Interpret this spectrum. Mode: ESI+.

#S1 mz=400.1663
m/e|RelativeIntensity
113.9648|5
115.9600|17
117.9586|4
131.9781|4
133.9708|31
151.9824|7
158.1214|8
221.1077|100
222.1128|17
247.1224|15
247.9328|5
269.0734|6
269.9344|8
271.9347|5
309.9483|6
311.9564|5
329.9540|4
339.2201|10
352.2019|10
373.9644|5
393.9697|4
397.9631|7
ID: [M+H]+ of C21H25N3O3S: Quetiapine Sulfoxide, [O-][S+]1c2ccccc2N=C(N2CCN(CCOCCO)CC2)c2ccccc21, or an isomer much like it. Estimated probability 0.90. Elutes at 88 s.
Peak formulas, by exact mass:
  113.9648: C3NO2S+
  221.1077: C15H13N2+
  352.2019: C21H26N3O2+
Candidates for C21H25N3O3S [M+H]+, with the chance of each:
  Quetiapine Sulfoxide, [O-][S+]1c2ccccc2N=C(N2CCN(CCOCCO)CC2)c2ccccc21 0.45
  [O-][N+]1(CCOCCO)CCN(C2=Nc3ccccc3Sc3ccccc32)CC1 0.07
  not listed 0.48

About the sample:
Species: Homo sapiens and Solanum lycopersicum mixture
Instrument: maXis
Material: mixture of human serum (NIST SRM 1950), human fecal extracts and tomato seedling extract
Serum percent: 75
Extract: 70/30 methanol/water, SPE Oasis HLB
Title: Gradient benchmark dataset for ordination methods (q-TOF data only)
